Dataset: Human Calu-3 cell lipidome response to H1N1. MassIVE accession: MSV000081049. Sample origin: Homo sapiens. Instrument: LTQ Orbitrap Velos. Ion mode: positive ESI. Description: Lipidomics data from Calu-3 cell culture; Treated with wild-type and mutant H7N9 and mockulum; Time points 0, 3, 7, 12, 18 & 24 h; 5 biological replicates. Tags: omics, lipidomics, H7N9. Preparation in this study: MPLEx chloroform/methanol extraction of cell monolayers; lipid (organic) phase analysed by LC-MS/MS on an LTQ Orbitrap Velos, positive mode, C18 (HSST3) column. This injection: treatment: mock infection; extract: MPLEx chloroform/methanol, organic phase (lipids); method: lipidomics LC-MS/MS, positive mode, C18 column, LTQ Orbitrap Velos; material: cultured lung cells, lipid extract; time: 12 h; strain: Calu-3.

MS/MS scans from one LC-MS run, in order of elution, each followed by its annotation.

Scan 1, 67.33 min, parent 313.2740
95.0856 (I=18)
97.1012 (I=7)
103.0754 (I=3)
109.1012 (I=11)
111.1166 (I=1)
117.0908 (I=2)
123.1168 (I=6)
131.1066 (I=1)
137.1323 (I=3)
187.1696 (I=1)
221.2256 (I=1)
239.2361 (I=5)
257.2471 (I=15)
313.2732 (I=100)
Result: The ion is C19H37O3+. Class: Glycerolipids.
Peaks: 313.2732: precursor | 257.2471: C16H33O2+ (C3H4O lost) | 239.2361: C16H31O+ (C3H6O2 lost) | 221.2256: C16H29+ (C3H8O3 lost) | 187.1696: C11H23O2+ (C8H14O lost) | 137.1323: C10H17+ (C9H20O3 lost) | 131.1066: C7H15O2+ (C12H22O lost) | 123.1168: C9H15+ (C10H22O3 lost) | 117.0908: C6H13O2+ (C13H24O lost) | 111.1166: C8H15+ | 109.1012: C8H13+ | 103.0754: C5H11O2+ | 97.1012: C7H13+ | 95.0856: C7H11+

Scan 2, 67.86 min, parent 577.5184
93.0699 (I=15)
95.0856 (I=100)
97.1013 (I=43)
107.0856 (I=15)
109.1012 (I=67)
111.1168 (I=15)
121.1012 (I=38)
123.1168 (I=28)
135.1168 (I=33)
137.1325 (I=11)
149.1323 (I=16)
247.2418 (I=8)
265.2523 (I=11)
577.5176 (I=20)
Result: The ion is C37H69O4+.
Peaks: 577.5176: precursor | 265.2523: C18H33O+ | 247.2418: C18H31+ | 149.1323: C11H17+ | 137.1325: C10H17+ | 135.1168: C10H15+ | 123.1168: C9H15+ | 121.1012: C9H13+ | 111.1168: C8H15+ | 109.1012: C8H13+ | 107.0856: C8H11+ | 97.1013: C7H13+ | 95.0856: C7H11+ | 93.0699: C7H9+

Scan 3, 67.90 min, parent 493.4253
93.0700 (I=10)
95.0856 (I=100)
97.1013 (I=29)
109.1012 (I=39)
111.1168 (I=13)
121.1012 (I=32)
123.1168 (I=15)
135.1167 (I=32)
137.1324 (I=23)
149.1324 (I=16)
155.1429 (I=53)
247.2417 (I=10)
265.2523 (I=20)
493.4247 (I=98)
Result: The ion is C31H57O4+.
Peaks: 493.4247: precursor | 265.2523: C18H33O+ | 247.2417: C18H31+ | 155.1429: C10H19O+ | 149.1324: C11H17+ | 137.1324: C10H17+ | 135.1167: C10H15+ | 123.1168: C9H15+ | 121.1012: C9H13+ | 111.1168: C8H15+ | 109.1012: C8H13+ | 97.1013: C7H13+ | 95.0856: C7H11+ | 93.0700: C7H9+

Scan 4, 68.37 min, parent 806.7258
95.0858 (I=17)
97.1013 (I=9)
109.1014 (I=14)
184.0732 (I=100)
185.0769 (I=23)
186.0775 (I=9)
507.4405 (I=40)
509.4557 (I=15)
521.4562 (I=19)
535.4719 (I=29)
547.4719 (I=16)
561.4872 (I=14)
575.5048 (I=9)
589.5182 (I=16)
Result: Level 3: TG 47:2 | C50H92O6 | [M+NH4]+. Sum composition; the individual chains are not resolved.
Peaks: 589.5182: C38H69O4+ | 575.5048: C37H67O4+ | 561.4872: C36H65O4+ | 547.4719: C35H63O4+ | 535.4719: C34H63O4+ | 521.4562: C33H61O4+ | 509.4557: C32H61O4+ | 507.4405: C32H59O4+ | 109.1014: C8H13+ | 97.1013: C7H13+ | 95.0858: C7H11+

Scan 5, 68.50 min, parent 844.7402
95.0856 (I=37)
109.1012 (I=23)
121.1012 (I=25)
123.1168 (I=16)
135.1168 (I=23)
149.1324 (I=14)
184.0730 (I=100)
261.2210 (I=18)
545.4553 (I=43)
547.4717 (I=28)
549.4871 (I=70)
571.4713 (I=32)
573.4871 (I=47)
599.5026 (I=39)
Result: Lipid: TG 50:4 (C53H94O6, [M+NH4]+).
Peaks: 599.5026: C39H67O4+ | 573.4871: C37H65O4+ | 571.4713: C37H63O4+ | 549.4871: C35H65O4+ | 547.4717: C35H63O4+ | 545.4553: C35H61O4+ | 261.2210: C18H29O+ | 149.1324: C11H17+ | 135.1168: C10H15+ | 123.1168: C9H15+ | 121.1012: C9H13+ | 109.1012: C8H13+ | 95.0856: C7H11+

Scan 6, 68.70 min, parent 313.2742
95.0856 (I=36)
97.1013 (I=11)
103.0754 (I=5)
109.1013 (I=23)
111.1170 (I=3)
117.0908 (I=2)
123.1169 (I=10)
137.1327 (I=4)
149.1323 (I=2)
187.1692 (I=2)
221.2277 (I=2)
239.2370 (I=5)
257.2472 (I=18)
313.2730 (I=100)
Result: The ion is C19H37O3+.
Peaks: 313.2730: precursor | 257.2472: C16H33O2+ (C3H4O lost) | 239.2370: C16H31O+ (C3H6O2 lost) | 187.1692: C11H23O2+ (C8H14O lost) | 149.1323: C11H17+ (C8H20O3 lost) | 137.1327: C10H17+ (C9H20O3 lost) | 123.1169: C9H15+ (C10H22O3 lost) | 117.0908: C6H13O2+ (C13H24O lost) | 111.1170: C8H15+ | 109.1013: C8H13+ | 103.0754: C5H11O2+ | 97.1013: C7H13+ | 95.0856: C7H11+

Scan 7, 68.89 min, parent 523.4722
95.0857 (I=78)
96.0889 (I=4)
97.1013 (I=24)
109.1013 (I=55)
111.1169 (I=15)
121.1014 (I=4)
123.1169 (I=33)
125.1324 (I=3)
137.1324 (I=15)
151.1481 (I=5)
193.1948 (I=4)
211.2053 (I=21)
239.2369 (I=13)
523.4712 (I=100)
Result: The ion is C33H63O4+. Class: Glycerolipids.
Peaks: 523.4712: precursor | 239.2369: C16H31O+ | 211.2053: C14H27O+ | 193.1948: C14H25+ | 151.1481: C11H19+ | 137.1324: C10H17+ | 125.1324: C9H17+ | 123.1169: C9H15+ | 121.1014: C9H13+ | 111.1169: C8H15+ | 109.1013: C8H13+ | 97.1013: C7H13+ | 95.0857: C7H11+

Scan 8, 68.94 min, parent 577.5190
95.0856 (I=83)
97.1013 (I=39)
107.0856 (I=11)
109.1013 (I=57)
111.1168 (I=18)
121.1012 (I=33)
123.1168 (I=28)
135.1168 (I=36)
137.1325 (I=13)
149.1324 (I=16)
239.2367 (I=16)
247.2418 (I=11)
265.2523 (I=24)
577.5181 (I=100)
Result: The ion is C37H69O4+. Class: Glycerolipids.
Peaks: 577.5181: precursor | 265.2523: C18H33O+ | 247.2418: C18H31+ | 239.2367: C16H31O+ | 149.1324: C11H17+ | 137.1325: C10H17+ | 135.1168: C10H15+ | 123.1168: C9H15+ | 121.1012: C9H13+ | 111.1168: C8H15+ | 109.1013: C8H13+ | 107.0856: C8H11+ | 97.1013: C7H13+ | 95.0856: C7H11+

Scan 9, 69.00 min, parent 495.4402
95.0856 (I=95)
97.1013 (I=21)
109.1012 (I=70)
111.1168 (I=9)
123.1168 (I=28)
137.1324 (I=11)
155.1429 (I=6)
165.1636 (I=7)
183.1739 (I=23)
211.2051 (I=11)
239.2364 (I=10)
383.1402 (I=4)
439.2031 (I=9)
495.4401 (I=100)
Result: The ion is C31H59O4+.
Peaks: 495.4401: precursor | 239.2364: C16H31O+ | 211.2051: C14H27O+ | 183.1739: C12H23O+ | 165.1636: C12H21+ | 155.1429: C10H19O+ | 137.1324: C10H17+ | 123.1168: C9H15+ | 111.1168: C8H15+ | 109.1012: C8H13+ | 97.1013: C7H13+ | 95.0856: C7H11+

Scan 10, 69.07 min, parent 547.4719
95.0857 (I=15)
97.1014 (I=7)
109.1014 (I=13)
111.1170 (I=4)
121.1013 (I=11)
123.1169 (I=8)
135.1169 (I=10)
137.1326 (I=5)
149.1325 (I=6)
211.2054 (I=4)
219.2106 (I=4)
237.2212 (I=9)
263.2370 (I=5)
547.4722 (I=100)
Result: The ion is C35H63O4+. Class: Glycerolipids.
Peaks: 547.4722: precursor | 263.2370: C18H31O+ | 237.2212: C16H29O+ | 219.2106: C16H27+ | 211.2054: C14H27O+ | 149.1325: C11H17+ | 137.1326: C10H17+ | 135.1169: C10H15+ | 123.1169: C9H15+ | 121.1013: C9H13+ | 111.1170: C8H15+ | 109.1014: C8H13+ | 97.1014: C7H13+ | 95.0857: C7H11+

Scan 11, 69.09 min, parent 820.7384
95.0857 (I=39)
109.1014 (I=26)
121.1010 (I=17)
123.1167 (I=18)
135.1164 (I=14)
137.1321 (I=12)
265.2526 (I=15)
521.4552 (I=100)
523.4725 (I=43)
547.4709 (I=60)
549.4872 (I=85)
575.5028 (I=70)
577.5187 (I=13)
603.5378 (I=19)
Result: [M+NH4]+ of TG 48:2, C51H94O6 (rule-based lipid annotation).
Peaks: 603.5378: C39H71O4+ | 577.5187: C37H69O4+ | 575.5028: C37H67O4+ | 549.4872: C35H65O4+ | 547.4709: C35H63O4+ | 523.4725: C33H63O4+ | 521.4552: C33H61O4+ | 265.2526: C18H33O+ | 137.1321: C10H17+ | 135.1164: C10H15+ | 123.1167: C9H15+ | 121.1010: C9H13+ | 109.1014: C8H13+ | 95.0857: C7H11+

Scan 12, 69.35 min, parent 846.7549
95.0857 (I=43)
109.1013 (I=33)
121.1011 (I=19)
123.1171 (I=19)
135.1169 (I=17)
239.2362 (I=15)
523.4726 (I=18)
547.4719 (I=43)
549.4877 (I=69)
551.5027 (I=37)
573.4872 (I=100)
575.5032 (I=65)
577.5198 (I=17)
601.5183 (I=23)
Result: Level 3: TG 50:3 | C53H96O6 | [M+NH4]+.
Peaks: 601.5183: C39H69O4+ | 577.5198: C37H69O4+ | 575.5032: C37H67O4+ | 573.4872: C37H65O4+ | 551.5027: C35H67O4+ | 549.4877: C35H65O4+ | 547.4719: C35H63O4+ | 523.4726: C33H63O4+ | 239.2362: C16H31O+ | 135.1169: C10H15+ | 123.1171: C9H15+ | 121.1011: C9H13+ | 109.1013: C8H13+ | 95.0857: C7H11+

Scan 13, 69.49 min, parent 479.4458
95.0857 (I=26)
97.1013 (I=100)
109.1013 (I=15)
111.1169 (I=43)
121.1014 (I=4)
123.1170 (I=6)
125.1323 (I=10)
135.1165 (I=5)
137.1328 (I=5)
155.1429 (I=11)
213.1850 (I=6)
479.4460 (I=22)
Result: Best ion formula, uncertain: C31H59O3+.
Peaks: 479.4460: precursor | 213.1850: C13H25O2+ | 155.1429: C10H19O+ | 137.1328: C10H17+ | 135.1165: C10H15+ | 125.1323: C9H17+ | 123.1170: C9H15+ | 121.1014: C9H13+ | 111.1169: C8H15+ | 109.1013: C8H13+ | 97.1013: C7H13+ | 95.0857: C7H11+

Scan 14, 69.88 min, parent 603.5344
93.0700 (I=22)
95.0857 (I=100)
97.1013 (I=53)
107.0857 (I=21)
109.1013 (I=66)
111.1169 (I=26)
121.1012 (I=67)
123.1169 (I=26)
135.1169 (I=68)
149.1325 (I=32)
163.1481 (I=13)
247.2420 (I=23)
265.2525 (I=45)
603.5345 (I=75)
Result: The ion is C39H71O4+.
Peaks: 603.5345: precursor | 265.2525: C18H33O+ | 247.2420: C18H31+ | 163.1481: C12H19+ | 149.1325: C11H17+ | 135.1169: C10H15+ | 123.1169: C9H15+ | 121.1012: C9H13+ | 111.1169: C8H15+ | 109.1013: C8H13+ | 107.0857: C8H11+ | 97.1013: C7H13+ | 95.0857: C7H11+ | 93.0700: C7H9+

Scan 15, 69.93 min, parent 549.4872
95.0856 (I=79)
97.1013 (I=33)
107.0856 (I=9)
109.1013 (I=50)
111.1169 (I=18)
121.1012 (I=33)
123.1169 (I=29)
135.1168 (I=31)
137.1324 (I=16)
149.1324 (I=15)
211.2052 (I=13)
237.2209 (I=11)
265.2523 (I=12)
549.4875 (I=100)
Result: The ion is C35H65O4+.
Peaks: 549.4875: precursor | 265.2523: C18H33O+ | 237.2209: C16H29O+ | 211.2052: C14H27O+ | 149.1324: C11H17+ | 137.1324: C10H17+ | 135.1168: C10H15+ | 123.1169: C9H15+ | 121.1012: C9H13+ | 111.1169: C8H15+ | 109.1013: C8H13+ | 107.0856: C8H11+ | 97.1013: C7H13+ | 95.0856: C7H11+

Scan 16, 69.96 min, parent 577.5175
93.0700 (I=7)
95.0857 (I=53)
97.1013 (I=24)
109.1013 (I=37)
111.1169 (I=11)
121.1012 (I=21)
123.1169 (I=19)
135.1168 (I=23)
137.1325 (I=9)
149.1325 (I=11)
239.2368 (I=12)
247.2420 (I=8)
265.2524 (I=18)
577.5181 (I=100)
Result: The ion is C37H69O4+.
Peaks: 577.5181: precursor | 265.2524: C18H33O+ | 247.2420: C18H31+ | 239.2368: C16H31O+ | 149.1325: C11H17+ | 137.1325: C10H17+ | 135.1168: C10H15+ | 123.1169: C9H15+ | 121.1012: C9H13+ | 111.1169: C8H15+ | 109.1013: C8H13+ | 97.1013: C7H13+ | 95.0857: C7H11+ | 93.0700: C7H9+

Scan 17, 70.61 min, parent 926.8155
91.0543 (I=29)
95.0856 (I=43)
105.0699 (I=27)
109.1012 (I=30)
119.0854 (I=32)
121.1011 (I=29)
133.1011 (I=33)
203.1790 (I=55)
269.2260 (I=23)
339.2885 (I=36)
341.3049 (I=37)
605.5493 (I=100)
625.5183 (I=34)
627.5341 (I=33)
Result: [M+NH4]+ of TG 56:5, C59H104O6 (rule-based lipid annotation).
Peaks: 627.5341: C41H71O4+ | 625.5183: C41H69O4+ | 605.5493: C39H73O4+ | 341.3049: C21H41O3+ | 339.2885: C21H39O3+ | 269.2260: C20H29+ | 203.1790: C15H23+ | 133.1011: C10H13+ | 121.1011: C9H13+ | 119.0854: C9H11+ | 109.1012: C8H13+ | 105.0699: C8H9+ | 95.0856: C7H11+ | 91.0543: C7H7+

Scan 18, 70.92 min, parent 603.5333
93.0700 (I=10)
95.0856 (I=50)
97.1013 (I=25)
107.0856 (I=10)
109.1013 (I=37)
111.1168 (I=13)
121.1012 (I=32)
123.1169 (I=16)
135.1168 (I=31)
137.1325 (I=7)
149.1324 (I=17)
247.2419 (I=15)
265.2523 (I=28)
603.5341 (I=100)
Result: The ion is C39H71O4+.
Peaks: 603.5341: precursor | 265.2523: C18H33O+ | 247.2419: C18H31+ | 149.1324: C11H17+ | 137.1325: C10H17+ | 135.1168: C10H15+ | 123.1169: C9H15+ | 121.1012: C9H13+ | 111.1168: C8H15+ | 109.1013: C8H13+ | 107.0856: C8H11+ | 97.1013: C7H13+ | 95.0856: C7H11+ | 93.0700: C7H9+

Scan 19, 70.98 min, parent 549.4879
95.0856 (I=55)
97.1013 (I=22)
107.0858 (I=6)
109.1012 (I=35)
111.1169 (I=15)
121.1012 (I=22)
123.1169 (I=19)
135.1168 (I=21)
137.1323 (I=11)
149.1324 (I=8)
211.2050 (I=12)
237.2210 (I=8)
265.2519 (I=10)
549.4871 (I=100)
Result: The ion is C35H65O4+.
Peaks: 549.4871: precursor | 265.2519: C18H33O+ | 237.2210: C16H29O+ | 211.2050: C14H27O+ | 149.1324: C11H17+ | 137.1323: C10H17+ | 135.1168: C10H15+ | 123.1169: C9H15+ | 121.1012: C9H13+ | 111.1169: C8H15+ | 109.1012: C8H13+ | 107.0858: C8H11+ | 97.1013: C7H13+ | 95.0856: C7H11+

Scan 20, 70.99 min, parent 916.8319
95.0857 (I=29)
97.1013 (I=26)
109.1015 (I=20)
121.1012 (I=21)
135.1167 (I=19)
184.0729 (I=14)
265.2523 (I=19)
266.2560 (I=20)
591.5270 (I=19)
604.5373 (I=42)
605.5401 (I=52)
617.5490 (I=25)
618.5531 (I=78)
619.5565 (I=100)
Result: The ion is C58H110NO6+.
Peaks: 619.5565: C39H73NO4+• | 617.5490: C40H73O4+ | 605.5401: C38H71NO4+• | 265.2523: C18H33O+ | 184.0729: C9H12O4+• | 135.1167: C10H15+ | 121.1012: C9H13+ | 109.1015: C8H13+ | 97.1013: C7H13+ | 95.0857: C7H11+

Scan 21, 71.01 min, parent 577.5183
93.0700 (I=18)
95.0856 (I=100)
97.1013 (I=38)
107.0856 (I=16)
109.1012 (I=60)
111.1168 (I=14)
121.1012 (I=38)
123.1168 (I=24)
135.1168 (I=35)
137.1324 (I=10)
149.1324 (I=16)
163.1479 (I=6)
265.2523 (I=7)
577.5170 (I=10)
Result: The ion is C37H69O4+.
Peaks: 577.5170: precursor | 265.2523: C18H33O+ | 163.1479: C12H19+ | 149.1324: C11H17+ | 137.1324: C10H17+ | 135.1168: C10H15+ | 123.1168: C9H15+ | 121.1012: C9H13+ | 111.1168: C8H15+ | 109.1012: C8H13+ | 107.0856: C8H11+ | 97.1013: C7H13+ | 95.0856: C7H11+ | 93.0700: C7H9+

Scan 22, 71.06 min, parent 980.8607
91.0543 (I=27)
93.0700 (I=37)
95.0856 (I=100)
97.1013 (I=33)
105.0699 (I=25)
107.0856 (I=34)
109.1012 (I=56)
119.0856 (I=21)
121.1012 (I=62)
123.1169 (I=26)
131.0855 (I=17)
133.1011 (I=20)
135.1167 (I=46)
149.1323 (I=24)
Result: Ion C63H114NO6+, likely [M+NH4]+ of C63H110O6; structure open. Class: Glycerolipids.
Peaks: 149.1323: C11H17+ | 135.1167: C10H15+ | 133.1011: C10H13+ | 131.0855: C10H11+ | 123.1169: C9H15+ | 121.1012: C9H13+ | 119.0856: C9H11+ | 109.1012: C8H13+ | 107.0856: C8H11+ | 105.0699: C8H9+ | 97.1013: C7H13+ | 95.0856: C7H11+ | 93.0700: C7H9+ | 91.0543: C7H7+

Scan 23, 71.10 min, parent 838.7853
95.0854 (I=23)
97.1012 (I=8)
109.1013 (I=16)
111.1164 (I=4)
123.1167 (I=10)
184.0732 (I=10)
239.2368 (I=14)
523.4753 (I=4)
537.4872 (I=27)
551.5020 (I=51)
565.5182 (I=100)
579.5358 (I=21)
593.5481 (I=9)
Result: [M+NH4]+ of TG 49:0, C52H100O6 (rule-based lipid annotation).
Peaks: 593.5481: C38H73O4+ | 579.5358: C37H71O4+ | 565.5182: C36H69O4+ | 551.5020: C35H67O4+ | 537.4872: C34H65O4+ | 239.2368: C16H31O+ | 123.1167: C9H15+ | 111.1164: C8H15+ | 109.1013: C8H13+ | 97.1012: C7H13+ | 95.0854: C7H11+

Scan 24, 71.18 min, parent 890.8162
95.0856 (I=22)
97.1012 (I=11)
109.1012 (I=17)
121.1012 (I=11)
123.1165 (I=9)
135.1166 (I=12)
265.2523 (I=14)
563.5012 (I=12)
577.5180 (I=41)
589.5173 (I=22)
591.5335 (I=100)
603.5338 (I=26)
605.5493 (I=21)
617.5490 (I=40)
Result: [M+NH4]+ of TG 53:2, C56H104O6 (rule-based lipid annotation). Sum composition; the individual chains are not resolved.
Peaks: 617.5490: C40H73O4+ | 605.5493: C39H73O4+ | 603.5338: C39H71O4+ | 591.5335: C38H71O4+ | 589.5173: C38H69O4+ | 577.5180: C37H69O4+ | 563.5012: C36H67O4+ | 265.2523: C18H33O+ | 135.1166: C10H15+ | 123.1165: C9H15+ | 121.1012: C9H13+ | 109.1012: C8H13+ | 97.1012: C7H13+ | 95.0856: C7H11+

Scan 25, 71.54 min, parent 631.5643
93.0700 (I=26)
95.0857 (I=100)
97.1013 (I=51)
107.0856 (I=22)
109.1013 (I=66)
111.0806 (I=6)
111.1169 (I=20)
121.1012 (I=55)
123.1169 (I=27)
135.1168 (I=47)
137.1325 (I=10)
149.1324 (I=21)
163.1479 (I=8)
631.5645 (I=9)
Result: The ion is C41H75O4+.
Peaks: 631.5645: precursor | 163.1479: C12H19+ | 149.1324: C11H17+ | 137.1325: C10H17+ | 135.1168: C10H15+ | 123.1169: C9H15+ | 121.1012: C9H13+ | 111.1169: C8H15+ | 111.0806: C7H11O+ | 109.1013: C8H13+ | 107.0856: C8H11+ | 97.1013: C7H13+ | 95.0857: C7H11+ | 93.0700: C7H9+

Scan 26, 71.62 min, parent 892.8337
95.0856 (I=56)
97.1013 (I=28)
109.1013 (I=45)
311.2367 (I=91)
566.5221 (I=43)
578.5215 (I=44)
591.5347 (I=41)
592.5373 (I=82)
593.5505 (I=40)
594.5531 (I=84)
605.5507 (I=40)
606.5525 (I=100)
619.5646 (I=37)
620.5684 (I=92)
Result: [M+NH4]+ of TG 53:1, C56H106O6 (rule-based lipid annotation).
Peaks: 619.5646: C40H75O4+ | 605.5507: C39H73O4+ | 593.5505: C38H73O4+ | 591.5347: C38H71O4+ | 311.2367: C22H31O+ | 109.1013: C8H13+ | 97.1013: C7H13+ | 95.0856: C7H11+

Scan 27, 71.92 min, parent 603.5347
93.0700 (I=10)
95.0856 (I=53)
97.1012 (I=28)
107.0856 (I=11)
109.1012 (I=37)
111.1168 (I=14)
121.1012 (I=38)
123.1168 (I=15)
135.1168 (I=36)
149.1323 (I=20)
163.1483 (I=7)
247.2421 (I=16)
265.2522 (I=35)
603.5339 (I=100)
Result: Ion C39H71O4+, likely [M+H-H2O]+ of C39H72O5; structure open.
Peaks: 603.5339: precursor | 265.2522: C18H33O+ | 247.2421: C18H31+ | 163.1483: C12H19+ | 149.1323: C11H17+ | 135.1168: C10H15+ | 123.1168: C9H15+ | 121.1012: C9H13+ | 111.1168: C8H15+ | 109.1012: C8H13+ | 107.0856: C8H11+ | 97.1012: C7H13+ | 95.0856: C7H11+ | 93.0700: C7H9+

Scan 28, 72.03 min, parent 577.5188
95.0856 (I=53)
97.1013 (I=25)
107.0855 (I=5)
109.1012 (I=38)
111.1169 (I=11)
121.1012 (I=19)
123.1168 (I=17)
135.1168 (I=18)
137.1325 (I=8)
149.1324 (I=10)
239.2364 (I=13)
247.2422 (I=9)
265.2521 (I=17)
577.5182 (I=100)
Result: The ion is C37H69O4+.
Peaks: 577.5182: precursor | 265.2521: C18H33O+ | 247.2422: C18H31+ | 239.2364: C16H31O+ | 149.1324: C11H17+ | 137.1325: C10H17+ | 135.1168: C10H15+ | 123.1168: C9H15+ | 121.1012: C9H13+ | 111.1169: C8H15+ | 109.1012: C8H13+ | 107.0855: C8H11+ | 97.1013: C7H13+ | 95.0856: C7H11+

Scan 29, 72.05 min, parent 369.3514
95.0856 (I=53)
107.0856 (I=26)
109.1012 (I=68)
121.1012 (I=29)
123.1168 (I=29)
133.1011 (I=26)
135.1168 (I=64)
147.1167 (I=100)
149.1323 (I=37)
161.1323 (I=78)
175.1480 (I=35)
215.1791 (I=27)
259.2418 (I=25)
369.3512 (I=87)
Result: The ion is C27H45+. Class: Steroids and steroid derivatives.
Peaks: 369.3512: precursor | 259.2418: C19H31+ (C8H14 lost) | 215.1791: C16H23+ (C11H22 lost) | 175.1480: C13H19+ (C14H26 lost) | 161.1323: C12H17+ | 149.1323: C11H17+ | 147.1167: C11H15+ | 135.1168: C10H15+ | 133.1011: C10H13+ | 123.1168: C9H15+ | 121.1012: C9H13+ | 109.1012: C8H13+ | 107.0856: C8H11+ | 95.0856: C7H11+

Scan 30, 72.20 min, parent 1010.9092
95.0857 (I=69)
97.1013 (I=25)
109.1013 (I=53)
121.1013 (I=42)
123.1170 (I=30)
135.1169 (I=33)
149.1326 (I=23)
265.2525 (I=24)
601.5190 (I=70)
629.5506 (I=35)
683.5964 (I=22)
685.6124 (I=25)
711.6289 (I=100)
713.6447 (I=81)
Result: Lipid: TG 62:5 (C65H116O6, [M+NH4]+).
Peaks: 713.6447: C47H85O4+ | 711.6289: C47H83O4+ | 685.6124: C45H81O4+ | 683.5964: C45H79O4+ | 629.5506: C41H73O4+ | 601.5190: C39H69O4+ | 265.2525: C18H33O+ | 149.1326: C11H17+ | 135.1169: C10H15+ | 123.1170: C9H15+ | 121.1013: C9H13+ | 109.1013: C8H13+ | 97.1013: C7H13+ | 95.0857: C7H11+

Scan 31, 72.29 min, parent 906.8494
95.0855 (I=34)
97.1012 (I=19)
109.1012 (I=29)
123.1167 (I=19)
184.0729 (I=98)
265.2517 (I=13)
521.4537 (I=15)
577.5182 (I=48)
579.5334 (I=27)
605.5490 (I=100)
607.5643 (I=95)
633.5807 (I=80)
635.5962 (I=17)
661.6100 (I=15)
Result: [M+NH4]+ of TG 54:1, C57H108O6 (rule-based lipid annotation).
Peaks: 661.6100: C43H81O4+ | 635.5962: C41H79O4+ | 633.5807: C41H77O4+ | 607.5643: C39H75O4+ | 605.5490: C39H73O4+ | 579.5334: C37H71O4+ | 577.5182: C37H69O4+ | 265.2517: C18H33O+ | 123.1167: C9H15+ | 109.1012: C8H13+ | 97.1012: C7H13+ | 95.0855: C7H11+

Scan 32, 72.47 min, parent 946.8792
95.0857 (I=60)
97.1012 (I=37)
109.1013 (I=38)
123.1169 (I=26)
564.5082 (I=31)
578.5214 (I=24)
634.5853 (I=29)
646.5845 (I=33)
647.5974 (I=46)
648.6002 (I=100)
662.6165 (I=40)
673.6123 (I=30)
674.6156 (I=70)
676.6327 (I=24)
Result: triacylglycerol; TG 57:2; C60H112O6; [M+NH4]+.
Peaks: 673.6123: C44H81O4+ | 647.5974: C42H79O4+ | 123.1169: C9H15+ | 109.1013: C8H13+ | 97.1012: C7H13+ | 95.0857: C7H11+

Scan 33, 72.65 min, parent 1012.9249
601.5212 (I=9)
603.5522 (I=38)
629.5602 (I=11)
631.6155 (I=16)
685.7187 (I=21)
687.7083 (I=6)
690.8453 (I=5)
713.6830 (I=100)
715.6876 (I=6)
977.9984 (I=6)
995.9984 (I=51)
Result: Ion C65H122NO6+, likely [M+NH4]+ of C65H118O6; structure open.
Peaks: 713.6830: C48H89O3+ | 685.7187: C48H93O+ | 601.5212: C39H69O4+
